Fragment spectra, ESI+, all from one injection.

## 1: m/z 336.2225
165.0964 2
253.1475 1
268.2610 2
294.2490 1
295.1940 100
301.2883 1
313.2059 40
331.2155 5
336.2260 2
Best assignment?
Not annotated. Retention 136 s.

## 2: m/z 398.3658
55.0547 2
69.0699 1
83.0844 2
95.0833 3
109.0644 1
109.0998 2
295.1917 6
296.1986 4
297.1979 21
309.2783 96 C20H37O2+ loss of C4H11NO
309.3035 2
312.1996 2
313.2029 2
314.2057 9
315.2078 7
338.2324 3
356.2471 2
381.2946 2
381.3284 3
398.3627 100 precursor
What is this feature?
Composition C24H48NO3+; not identified further. Estimated probability 0.96. Retention 137 s.
Structure candidates for C24H48NO3 [M]+, most likely first: CCCCCCCCC=CCCCCCCCC(=O)OCC[N+](C)(C)CCO (0.15) | none of these (0.85)

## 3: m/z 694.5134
133.0858 2 C6H13O3+
151.1469 1
177.1103 1
184.0702 1
221.1400 1
289.2530 1
306.2842 1
307.2634 37 C20H35O2+
333.2759 1
351.2954 2
415.2616 1
439.3400 1
573.4151 1
574.4209 2
579.5361 5
592.4255 1
662.4542 1
676.4350 1
677.4834 11 C34H70NaO11+ loss of NH3
694.5119 100 precursor
Annotation?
Composition C34H73NNaO11+; not identified further. This ion alone may not settle the call. Estimated probability 0.92. Retention 138 s.

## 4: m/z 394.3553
57.0734 3
89.0605 11
107.0858 3
133.0833 17
151.1464 3
153.0496 2
183.2112 4
195.1223 56 C8H19O5+
302.2599 2
334.2071 2
352.2295 3
353.2002 5
359.2957 2
377.2632 50
377.3267 100 C21H45O5+ loss of NH3
394.3568 37
Which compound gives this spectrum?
Likely formula C21H44O5 ([M+NH4]+, ion C21H48NO5+). Estimated probability 0.94. Retention 139 s.
Structure candidates for C21H44O5 [M+NH4]+, most likely first: 2-[2-[2-(2-tridecoxyethoxy)ethoxy]ethoxy]ethanol, CCCCCCCCCCCCCOCCOCCOCCOCCO (0.30) | 2-[2-[2-[2-(11-methyldodecoxy)ethoxy]ethoxy]ethoxy]ethanol, CC(C)CCCCCCCCCCOCCOCCOCCOCCO (0.06) | CCCCCCC(C)CCCCCOCCOCCOCCOCCO (in silico) (0.03) | none of these (0.61)

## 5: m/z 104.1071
56.0534 3
58.0664 17 C3H8N+ loss of C2H6O
58.0720 7
59.0762 8
60.0819 49 C3H10N+ loss of C2H4O
62.0578 3
64.0187 1
104.1066 100 precursor
Which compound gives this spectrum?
Composition C5H14NO+; not identified further. May be an in-source fragment. Estimated probability 1.00. Retention 149 s.

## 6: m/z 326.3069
55.0558 1
57.0725 2
59.0534 2
62.0605 10 C2H8NO+
69.0704 2 C5H9+
81.0738 2
95.0876 3
98.9832 11
135.1192 7
174.9913 8
250.9943 3
251.0458 1
285.1721 6
308.2963 6 C20H38NO+ loss of H2O
309.1878 1
309.2245 17
309.2762 9 C20H37O2+ loss of NH3
326.3050 100 precursor
What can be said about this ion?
Fragments are those of a N-acylethanolamine. Mass fits NAE 18:1, C20H39NO2, as [M+H]+. Retention 154 s.

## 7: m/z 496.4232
57.0715 1
71.0848 2
83.0883 3
85.1002 2
89.0601 6
99.1130 2
104.1117 1
133.0848 13
177.1109 8
184.0689 6
197.2276 1
283.1743 21 C12H27O7+
341.2991 1
478.3367 8
479.3946 80 C26H55O7+ loss of NH3
496.4232 100 precursor
Identity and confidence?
Likely formula C26H54O7 ([M+NH4]+, ion C26H58NO7+). Estimated probability 0.94. Retention 154 s.
Structure candidates for C26H54O7 [M+NH4]+, most likely first: 3,6,9,12,15,18-Hexaoxadotriacontan-1-ol, CCCCCCCCCCCCCCOCCOCCOCCOCCOCCOCCO (0.30) | CCCCCCCCCCCCC(C)OCCOCCOCCOCCOCCOCCO (in silico) (0.07) | none of these (0.63)

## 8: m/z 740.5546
89.0595 1
133.0847 2 C6H13O3+
177.1111 1
309.2792 39 C20H37O2+
335.2950 1
353.3059 1
441.3593 1
723.5297 13 C38H75O12+ loss of NH3
738.1688 1
740.5569 100 precursor
Annotation?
Likely formula C38H74O12 ([M+NH4]+, ion C38H78NO12+). Likely class: Fatty Acyls. Estimated probability 0.97. Retention 168 s.
Structure candidates for C38H74O12 [M+NH4]+, most likely first: CCCCCCCCC=CCCCCCCCC(=O)OCCOCCOCCOCCOCCOCCOCCOCCOCCOCCO (in silico) (0.19) | none of these (0.81)

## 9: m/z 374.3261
57.0731 3
67.0568 4
69.0719 5
81.0701 4
83.0859 3
93.0708 2
95.0861 4
97.1009 3
107.0843 2
109.1018 5 C8H13+
111.1156 2
121.1013 13 C9H13+
123.1152 5 C9H15+
125.0976 3
135.1166 16 C10H15+
149.1318 7 C11H17+
151.1471 4
163.1473 3
165.1640 3
167.1419 3
177.1651 4
247.2421 40 C18H31+
265.2527 85 C18H33O+
283.2646 12 C18H35O2+ loss of C3H9NO2
326.3397 4
339.2900 98 C21H39O3+ loss of H2O + NH3
357.3011 100 C21H41O4+ loss of NH3
374.3253 13 precursor
What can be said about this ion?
Lipid MG 18:1 (C21H40O4, [M+NH4]+); chains and positions are not fixed. Estimated probability 0.91. Retention 178 s.

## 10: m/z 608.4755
89.0602 1
133.0848 2
308.2972 1
309.2791 100 C20H37O2+
353.3060 2
591.4494 25 C32H63O9+ loss of NH3
608.4769 83 precursor
Annotation?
Likely formula C32H62O9 ([M+NH4]+, ion C32H66NO9+). Estimated probability 1.00. Retention 178 s.
Structure candidates for C32H62O9 [M+NH4]+, most likely first: CCCCCCCCC=CCCCCCCCC(=O)OCCOCCOCCOCCOCCOCCOCCO (in silico) (0.16) | none of these (0.84)

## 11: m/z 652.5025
89.0586 1
133.0858 2
177.1119 1
309.2791 80 C20H37O2+
335.2907 1
441.3600 1
579.2252 1
635.2893 2
635.4745 21 C34H67O10+ loss of NH3
650.4178 1
652.5018 100 precursor
Identity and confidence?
Likely formula C34H66O10 ([M+NH4]+, ion C34H70NO10+). Estimated probability 0.99. Retention 178 s.
Structure candidates for C34H66O10 [M+NH4]+, most likely first: CCCCCCCCC=CCCCCCCCC(=O)OCCOCCOCCOCCOCCOCCOCCOCCO (0.46) | none of these (0.54)

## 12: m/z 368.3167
55.0610 3
69.0698 5 C5H9+
79.0570 4
81.0699 10 C6H9+
83.0850 5 C6H11+
88.1119 6 C5H14N+
89.1184 5
95.0851 7 C7H11+
109.0987 3
119.0853 3 C9H11+
123.0828 2
123.1170 6 C9H15+
127.1110 2 C8H15O+
128.9579 3
133.1013 3 C10H13+
140.1407 5
141.1257 4 C9H17O+
149.1321 4 C11H17+
151.1472 4 C11H19+
175.1466 26 C13H19+
193.1561 10 C13H21O+
211.1722 8
225.1089 3
228.1957 46 C13H26NO2+
333.2823 7
350.3074 43 C22H40NO2+ loss of H2O
351.2881 10 C22H39O3+ loss of NH3
368.3159 100 precursor
What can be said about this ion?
Composition C22H42NO3+; not identified further. Estimated probability 0.98. Retention 183 s.

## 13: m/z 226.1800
55.0553 8 C4H7+
67.0554 20 C5H7+
69.0705 7 C5H9+
77.0381 6 C6H5+
79.0543 13 C6H7+
81.0701 26 C6H9+
83.0863 4 C6H11+
91.0551 12 C7H7+
93.0691 13 C7H9+
95.0848 20 C7H11+
97.0651 5 C6H9O+
105.0697 5 C8H9+
107.0848 15 C8H11+
117.0712 5
119.0848 4 C9H11+
121.1000 7 C9H13+
131.0848 33 C10H11+ loss of C3H13NO2
135.1169 6 C10H15+ loss of C3H9NO2
145.1007 7 C11H13+ loss of C2H11NO2
147.1158 13 C11H15+ loss of C2H9NO2
149.0941 3 C10H13O+ loss of C3H11NO
149.1315 16 C11H17+ loss of C2H7NO2
163.1472 17 C12H19+ loss of CH5NO2
173.1312 65 C13H17+ loss of 2 H2O + NH3
191.1420 32 C13H19O+ loss of H2O + NH3
208.1682 20 C13H22NO+ loss of H2O
209.1524 45 C13H21O2+ loss of NH3
226.1788 100 precursor
What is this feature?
Composition C13H24NO2+; not identified further. Estimated probability 1.00. Retention 185 s.

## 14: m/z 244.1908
55.0215 2
55.0562 19
57.0716 3
67.0550 4 C5H7+
69.0714 13
79.0544 4 C6H7+
81.0704 10 C6H9+
83.0860 18 C6H11+
86.0600 4
93.0704 6 C7H9+
95.0862 8 C7H11+
97.0641 5 C6H9O+
97.1013 16 C7H13+
107.0847 6 C8H11+
121.1007 16 C9H13+
125.0968 5 C8H13O+
135.1170 4 C10H15+
163.1473 55 C12H19+ loss of CH7NO3
180.1753 5 C12H22N+ loss of CH2O2 + H2O
181.1586 51 C12H21O+ loss of CH5NO2
198.1854 11 C12H24NO+ loss of CH2O2
199.1705 2 C12H23O2+ loss of CH3NO
208.1700 15 C13H22NO+ loss of 2 H2O
209.1523 4 C13H21O2+ loss of H2O + NH3
216.1948 5
226.1810 34 C13H24NO2+ loss of H2O
227.1641 79 C13H23O3+ loss of NH3
244.1902 100 precursor
What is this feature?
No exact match. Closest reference: Brassylic acid, O=C(O)CCCCCCCCCCCC(=O)O ([M+H]+ 245.1747), shifted by -0.9840 (+HN -O). Formula C13H25NO3, [M+H]+. The link is tentative. Retention 195 s.

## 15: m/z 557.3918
81.0484 1
122.0705 32 C6H8N3+
126.0385 2
269.0980 1
270.1070 1
436.3259 30 C26H46NO2S+
494.3882 1
497.1940 2
497.2686 1
555.6274 1
557.3881 100 precursor
What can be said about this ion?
Likely formula C32H53N4O2S ([M]+, ion C32H53N4O2S+). Likely class: Diazines. Estimated probability 0.95. Retention 197 s.
Structure candidates for C32H53N4O2S [M]+, most likely first: CCCCCCCCC=CCCCCCCCCCC(=O)OCCc1sc[n+](Cc2cnc(C)nc2N)c1C (in silico) (0.12) | CCCCCCCCC=CCCCCCCCCCC(=O)Nc1nc(C)ncc1C[n+]1csc(CCO)c1C (in silico) (0.08) | none of these (0.80)

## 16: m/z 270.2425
55.0566 8
67.0559 13
69.0718 4
79.0562 2
81.0703 11 C6H9+
83.0853 8 C6H11+
85.0645 3
91.0550 2
93.0701 3
95.0861 23 C7H11+
97.1010 2
105.0703 2
109.1015 12 C8H13+
119.0860 8 C9H11+
121.1013 3
123.1164 2
133.0994 8 C10H13+
135.1161 3
137.0989 3
147.1160 6 C11H15+
149.1315 5
151.1469 5 C11H19+
175.1469 41 C13H19+ loss of C3H13NO2
193.1583 30 C13H21O+ loss of C3H11NO
211.1685 21 C13H23O2+ loss of C3H9N
228.1948 100 C13H26NO2+ loss of C3H6
229.1777 2
270.2423 46 precursor
Identity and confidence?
Composition C16H32NO2+; not identified further. Estimated probability 0.98. Retention 201 s.

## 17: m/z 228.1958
55.0555 16 C4H7+
67.0555 22 C5H7+
69.0725 9
71.0498 4 C4H7O+
79.0536 5 C6H7+
81.0704 22 C6H9+
83.0849 13 C6H11+
93.0683 4 C7H9+
95.0847 36 C7H11+
97.1009 7 C7H13+
109.1004 18 C8H13+
111.0796 4 C7H11O+
119.0854 10 C9H11+
121.0984 4
123.0794 7 C8H11O+
123.1155 5 C9H15+
133.1006 10 C10H13+ loss of C3H13NO2
135.1163 3 C10H15+ loss of C3H11NO2
137.0970 7
147.1157 8 C11H15+ loss of C2H11NO2
149.0567 4
151.1491 7 C11H19+ loss of C2H7NO2
169.9649 5
175.1468 53 C13H19+ loss of 2 H2O + NH3
186.9959 7
193.1581 38 C13H21O+ loss of H2O + NH3
211.1685 39 C13H23O2+ loss of NH3
228.1949 100 precursor
Best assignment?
Composition C13H26NO2+; not identified further. Likely class: Fatty Acyls. Estimated probability 1.00. Retention 203 s.

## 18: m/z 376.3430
57.0707 6 C4H9+
69.0689 2
71.0866 5 C5H11+
81.0714 1
83.0846 2
95.0873 4
97.1004 3
109.1015 3
111.1169 1
113.1329 1
123.1149 3
137.1306 2
163.0772 1
249.2574 1
256.9647 10
267.2662 20 C18H35O+
274.9727 3
285.2817 5
293.1875 1
303.2847 1
341.3055 100 C21H41O3+ loss of H2O + NH3
359.3156 55 C21H43O4+ loss of NH3
376.3431 12 precursor
Best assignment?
Likely formula C21H42O4 ([M+NH4]+, ion C21H46NO4+). Likely class: Glycerolipids. Estimated probability 1.00. Retention 224 s.

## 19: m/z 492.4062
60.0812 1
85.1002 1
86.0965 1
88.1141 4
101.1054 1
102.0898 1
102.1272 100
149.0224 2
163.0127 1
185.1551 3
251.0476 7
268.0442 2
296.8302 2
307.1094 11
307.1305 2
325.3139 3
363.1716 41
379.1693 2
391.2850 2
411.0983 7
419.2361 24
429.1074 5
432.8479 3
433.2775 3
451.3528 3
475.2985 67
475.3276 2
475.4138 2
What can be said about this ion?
No confident match or formula. Retention 234 s.

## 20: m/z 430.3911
57.0723 1
71.0891 1
95.0858 1
156.1376 2 C9H18NO+
174.1488 7 C9H20NO2+
297.2786 22 C19H37O2+
311.2933 9 C20H39O2+
412.3745 1 C25H50NO3+ loss of H2O
413.3576 1 C25H49O4+ loss of NH3
428.8681 1
430.3890 100 precursor
What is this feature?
Likely formula C25H51NO4 ([M+H]+, ion C25H52NO4+). Estimated probability 0.94. Retention 243 s.
Structure candidates for C25H51NO4 [M+H]+, most likely first: CCCCCCCCCCCCCCCC(=O)OC(C)CN(CC(C)O)CC(C)O (in silico) (0.17) | none of these (0.83)

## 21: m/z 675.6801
184.0712 5
185.0760 1
240.2311 1
254.2478 1
261.2577 1
303.3035 5 C22H39+
321.3159 8 C22H41O+
337.2549 2
338.3414 100 C22H44NO+
616.1785 1
675.6758 31 precursor
Annotation?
Composition C44H87N2O2+; not identified further. Likely class: Fatty Acyls. Estimated probability 0.98. Retention 274 s.

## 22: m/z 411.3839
57.0720 2
67.0557 9
69.0704 2
71.0853 1
81.0725 2
88.1139 1
95.0859 1
99.1145 1
107.0850 1
109.1009 67 C8H13+
123.1136 1
127.1112 15 C8H15O+
145.1232 2
261.0441 1
267.2674 6 C18H35O+
285.2782 2
319.3029 1
343.1906 1
351.2126 2
393.3747 15 C26H49O2+ loss of H2O
411.3838 100 precursor
Identity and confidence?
Composition C26H51O3+; not identified further. Estimated probability 1.00. Retention 276 s.

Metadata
Method: QTOF positive mode
Run type: pooled QC
Project: Metabolomics Workbench ST000685 - GNPS - Lipidomics analysis for human liver cell lines
Tags: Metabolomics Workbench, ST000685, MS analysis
